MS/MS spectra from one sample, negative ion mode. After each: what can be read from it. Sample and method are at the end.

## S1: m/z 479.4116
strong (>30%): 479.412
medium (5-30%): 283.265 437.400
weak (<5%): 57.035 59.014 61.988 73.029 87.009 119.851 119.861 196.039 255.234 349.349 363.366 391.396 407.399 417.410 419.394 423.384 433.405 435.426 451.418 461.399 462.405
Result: Ion formula C30H55O4-; adduct and structure open. tR 6.9 min. Collision energy 28.
Peak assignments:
57.035 C3H5O-
59.014 C2H3O2-
73.029 C3H5O2-
87.009 C3H3O3-
255.234 C16H31O2-
283.265 C18H35O2-
349.349 C24H45O-
391.396 C27H51O- (loss of C3H4O3)
417.410 C29H53O- (loss of CH2O3)
423.384 C27H51O3- (loss of C3H4O)
433.405 C29H53O2- (loss of CH2O2)
437.400 C28H53O3- (loss of C2H2O)
451.418 C29H55O3- (loss of CO)
461.399 C30H53O3- (loss of H2O)
479.412 precursor

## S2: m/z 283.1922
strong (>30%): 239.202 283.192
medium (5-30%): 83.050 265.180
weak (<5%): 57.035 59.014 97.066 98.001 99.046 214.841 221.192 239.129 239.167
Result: Likely formula C16H28O4 ([M-H]-, ion C16H27O4-). tR 6.9 min. Collision energy 28.
Peak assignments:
57.035 C3H5O-
59.014 C2H3O2-
83.050 C5H7O-
97.066 C6H9O-
99.046 C5H7O2-
221.192 C15H25O- (loss of CH2O3)
239.129 C13H19O4- (loss of C3H8)
239.167 C14H23O3- (loss of C2H4O)
239.202 C15H27O2- (loss of CO2)
265.180 C16H25O3- (loss of H2O)
283.192 precursor

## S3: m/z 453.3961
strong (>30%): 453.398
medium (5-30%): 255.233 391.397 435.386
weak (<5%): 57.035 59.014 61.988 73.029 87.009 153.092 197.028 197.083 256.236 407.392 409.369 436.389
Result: Ion formula C28H53O4-; adduct and structure open. tR 6.9 min. Collision energy 28.
Peak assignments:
57.035 C3H5O-
59.014 C2H3O2-
73.029 C3H5O2-
87.009 C3H3O3-
153.092 C9H13O2-
255.233 C16H31O2-
409.369 C26H49O3- (loss of C2H4O)
435.386 C28H51O3- (loss of H2O)
453.398 precursor

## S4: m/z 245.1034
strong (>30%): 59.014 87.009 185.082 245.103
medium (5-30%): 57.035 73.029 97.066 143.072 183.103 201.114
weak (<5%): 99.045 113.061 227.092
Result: Ion formula C11H17O6-; adduct and structure open. tR 6.9 min. Collision energy 28.
Peak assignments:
57.035 C3H5O-
59.014 C2H3O2-
73.029 C3H5O2-
87.009 C3H3O3-
97.066 C6H9O-
99.045 C5H7O2-
113.061 C6H9O2-
143.072 C7H11O3-
183.103 C10H15O3- (loss of CH2O3)
185.082 C9H13O4- (loss of C2H4O2)
201.114 C10H17O4- (loss of CO2)
227.092 C11H15O5- (loss of H2O)
245.103 precursor

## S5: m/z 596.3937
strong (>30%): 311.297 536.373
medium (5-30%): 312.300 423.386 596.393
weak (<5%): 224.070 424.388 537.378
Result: lysophosphatidylcholine; LPC 20:0; C28H58NO7P; [M+HCOO]-. tR 6.9 min. Collision energy 28.
Peak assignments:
224.070 C7H15NO5P-
311.297 C20H39O2-
423.386 C27H51O3-
536.373 C27H55NO7P- (loss of C2H4O2)
596.393 precursor

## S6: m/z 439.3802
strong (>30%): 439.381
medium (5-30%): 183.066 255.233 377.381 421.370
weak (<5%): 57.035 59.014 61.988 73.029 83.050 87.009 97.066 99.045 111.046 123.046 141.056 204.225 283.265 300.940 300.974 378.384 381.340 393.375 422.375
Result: Ion formula C27H51O4-; adduct and structure open. tR 6.9 min. Collision energy 28.
Peak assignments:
57.035 C3H5O-
59.014 C2H3O2-
73.029 C3H5O2-
83.050 C5H7O-
87.009 C3H3O3-
97.066 C6H9O-
99.045 C5H7O2-
111.046 C6H7O2-
123.046 C7H7O2-
141.056 C7H9O3-
255.233 C16H31O2-
283.265 C18H35O2-
377.381 C26H49O- (loss of CH2O3)
393.375 C26H49O2- (loss of CH2O2)
421.370 C27H49O3- (loss of H2O)
439.381 precursor

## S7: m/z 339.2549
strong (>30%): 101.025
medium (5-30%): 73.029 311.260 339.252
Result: Likely formula C20H36O4 ([M-H]-, ion C20H35O4-). tR 7.0 min. Collision energy 28.
Peak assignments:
73.029 C3H5O2-
101.025 C4H5O3-
311.260 C19H35O3- (loss of CO)
339.252 precursor

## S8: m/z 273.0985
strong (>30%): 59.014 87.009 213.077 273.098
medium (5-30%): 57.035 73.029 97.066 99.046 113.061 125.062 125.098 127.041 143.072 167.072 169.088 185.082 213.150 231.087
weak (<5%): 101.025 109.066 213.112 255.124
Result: Ion formula C12H17O7-; adduct and structure open. tR 7.0 min. Collision energy 28.
Peak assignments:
57.035 C3H5O-
59.014 C2H3O2-
73.029 C3H5O2-
87.009 C3H3O3-
97.066 C6H9O-
99.046 C5H7O2-
101.025 C4H5O3-
109.066 C7H9O-
113.061 C6H9O2-
125.062 C7H9O2-
125.098 C8H13O-
127.041 C6H7O3-
143.072 C7H11O3-
167.072 C9H11O3-
169.088 C9H13O3-
185.082 C9H13O4- (loss of C3H4O3)
213.077 C10H13O5- (loss of C2H4O2)
231.087 C10H15O6- (loss of C2H2O)
273.098 precursor

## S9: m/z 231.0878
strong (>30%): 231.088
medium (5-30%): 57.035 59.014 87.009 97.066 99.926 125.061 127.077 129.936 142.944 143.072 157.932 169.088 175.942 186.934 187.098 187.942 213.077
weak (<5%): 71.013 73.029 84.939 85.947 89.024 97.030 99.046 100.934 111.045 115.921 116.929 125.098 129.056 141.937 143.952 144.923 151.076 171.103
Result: Ion formula C10H15O6-; adduct and structure open. tR 7.0 min. Collision energy 28.
Peak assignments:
57.035 C3H5O-
59.014 C2H3O2-
71.013 C3H3O2-
73.029 C3H5O2-
87.009 C3H3O3-
89.024 C3H5O3-
97.030 C5H5O2-
97.066 C6H9O-
99.046 C5H7O2-
111.045 C6H7O2-
125.061 C7H9O2-
125.098 C8H13O-
127.077 C7H11O2-
129.056 C6H9O3-
143.072 C7H11O3- (loss of C3H4O3)
151.076 C9H11O2- (loss of CH4O4)
169.088 C9H13O3- (loss of CH2O3)
187.098 C9H15O4- (loss of CO2)
213.077 C10H13O5- (loss of H2O)
231.088 precursor

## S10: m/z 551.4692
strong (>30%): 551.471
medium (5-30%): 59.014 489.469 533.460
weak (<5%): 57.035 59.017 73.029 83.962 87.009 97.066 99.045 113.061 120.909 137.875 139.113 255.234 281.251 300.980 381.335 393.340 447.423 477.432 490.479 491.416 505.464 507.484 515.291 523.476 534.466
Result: Ion formula C34H63O5-; adduct and structure open. tR 7.0 min. Collision energy 28.
Peak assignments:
57.035 C3H5O-
59.014 C2H3O2-
73.029 C3H5O2-
87.009 C3H3O3-
97.066 C6H9O-
99.045 C5H7O2-
113.061 C6H9O2-
139.113 C9H15O-
255.234 C16H31O2-
447.423 C30H55O2-
477.432 C31H57O3- (loss of C3H6O2)
489.469 C33H61O2- (loss of CH2O3)
505.464 C33H61O3- (loss of CH2O2)
523.476 C33H63O4- (loss of CO)
533.460 C34H61O4- (loss of H2O)
534.466 C34H62O4-•
551.471 precursor

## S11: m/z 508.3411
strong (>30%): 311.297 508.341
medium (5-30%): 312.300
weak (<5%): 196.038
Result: lysophosphatidylethanolamine; LPE 20:0; C25H52NO7P; [M-H]-. tR 7.0 min. Collision energy 28.
Peak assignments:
196.038 C5H11NO5P-
311.297 C20H39O2-
508.341 precursor

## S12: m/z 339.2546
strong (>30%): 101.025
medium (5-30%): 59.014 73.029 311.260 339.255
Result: Ion formula C20H35O4-; adduct and structure open. tR 7.1 min. Collision energy 28.
Peak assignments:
59.014 C2H3O2-
73.029 C3H5O2-
101.025 C4H5O3-
311.260 C19H35O3- (loss of CO)
339.255 precursor

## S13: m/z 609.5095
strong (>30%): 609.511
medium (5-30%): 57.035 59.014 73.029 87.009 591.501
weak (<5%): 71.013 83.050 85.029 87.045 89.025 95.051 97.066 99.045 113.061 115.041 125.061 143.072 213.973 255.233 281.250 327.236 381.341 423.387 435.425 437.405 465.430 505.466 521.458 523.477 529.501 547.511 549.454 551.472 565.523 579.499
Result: Ion formula probably C37H69O6-. This ion alone may not settle the call. tR 7.1 min. Collision energy 28.
Peak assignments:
57.035 C3H5O-
59.014 C2H3O2-
71.013 C3H3O2-
73.029 C3H5O2-
83.050 C5H7O-
85.029 C4H5O2-
87.009 C3H3O3-
87.045 C4H7O2-
89.025 C3H5O3-
95.051 C6H7O-
97.066 C6H9O-
99.045 C5H7O2-
113.061 C6H9O2-
125.061 C7H9O2-
143.072 C7H11O3-
255.233 C16H31O2-
281.250 C18H33O2-
521.458 C33H61O4- (loss of C4H8O2)
529.501 C36H65O2- (loss of CH4O4)
547.511 C36H67O3- (loss of CH2O3)
549.454 C34H61O5- (loss of C3H8O)
565.523 C36H69O4- (loss of CO2)
579.499 C36H67O5- (loss of CH2O)
591.501 C37H67O5- (loss of H2O)
609.511 precursor

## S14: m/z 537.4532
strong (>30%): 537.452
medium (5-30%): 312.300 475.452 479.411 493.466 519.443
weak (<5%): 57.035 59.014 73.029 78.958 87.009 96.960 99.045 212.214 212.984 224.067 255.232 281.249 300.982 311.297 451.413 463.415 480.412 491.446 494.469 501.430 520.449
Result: Ion formula C33H61O5-; adduct and structure open. tR 7.1 min. Collision energy 28.
Peak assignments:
57.035 C3H5O-
59.014 C2H3O2-
73.029 C3H5O2-
87.009 C3H3O3-
99.045 C5H7O2-
255.232 C16H31O2-
281.249 C18H33O2-
311.297 C20H39O2-
463.415 C30H55O3- (loss of C3H6O2)
475.452 C32H59O2- (loss of CH2O3)
479.411 C30H55O4- (loss of C3H6O)
491.446 C32H59O3- (loss of CH2O2)
519.443 C33H59O4- (loss of H2O)
537.452 precursor

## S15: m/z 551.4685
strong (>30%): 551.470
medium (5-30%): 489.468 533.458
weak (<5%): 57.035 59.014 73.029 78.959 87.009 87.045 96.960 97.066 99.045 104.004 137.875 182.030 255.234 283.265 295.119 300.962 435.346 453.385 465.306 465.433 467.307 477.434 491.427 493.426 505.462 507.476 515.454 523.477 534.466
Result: Ion formula C34H63O5-; adduct and structure open. tR 7.1 min. Collision energy 28.
Peak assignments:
57.035 C3H5O-
59.014 C2H3O2-
73.029 C3H5O2-
87.009 C3H3O3-
87.045 C4H7O2-
97.066 C6H9O-
99.045 C5H7O2-
255.234 C16H31O2-
283.265 C18H35O2-
465.433 C30H57O3- (loss of C4H6O2)
489.468 C33H61O2- (loss of CH2O3)
493.426 C31H57O4- (loss of C3H6O)
505.462 C33H61O3- (loss of CH2O2)
533.458 C34H61O4- (loss of H2O)
534.466 C34H62O4-•
551.470 precursor

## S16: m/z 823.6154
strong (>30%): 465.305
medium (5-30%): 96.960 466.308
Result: No annotation. tR 7.1 min. Collision energy 28.

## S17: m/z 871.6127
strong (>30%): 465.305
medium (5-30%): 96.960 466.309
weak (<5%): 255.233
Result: No confident match or formula. tR 7.1 min. Collision energy 28.

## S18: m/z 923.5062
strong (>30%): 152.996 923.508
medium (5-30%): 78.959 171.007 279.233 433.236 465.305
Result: [M-H]- of C45H82O15P2: DLCL 36:4, CCCCCC=CC=CCCCCCCCCC(=O)OCC(O)COP(=O)(O)OCC(O)COP(=O)(O)OCC(O)COC(=O)CCCCCCCCC=CC=CCCCCC, or an isomer much like it. Likely class: Glycerophospholipids. tR 7.2 min. Collision energy 28.
Peak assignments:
78.959 O3P-
152.996 C3H6O5P-
171.007 C3H8O6P-
279.233 C18H31O2-
433.236 C21H38O7P-
923.508 precursor
Structure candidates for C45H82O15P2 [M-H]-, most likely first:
0.41 DLCL 36:4, CCCCCC=CC=CCCCCCCCCC(=O)OCC(O)COP(=O)(O)OCC(O)COP(=O)(O)OCC(O)COC(=O)CCCCCCCCC=CC=CCCCCC
0.59 not listed

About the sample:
Organism or sample type: Mus musculus
Acquired on: Thermo Q Exactive HF hybrid Orbitrap
Medium: standard chow diet
Material: liver
Title: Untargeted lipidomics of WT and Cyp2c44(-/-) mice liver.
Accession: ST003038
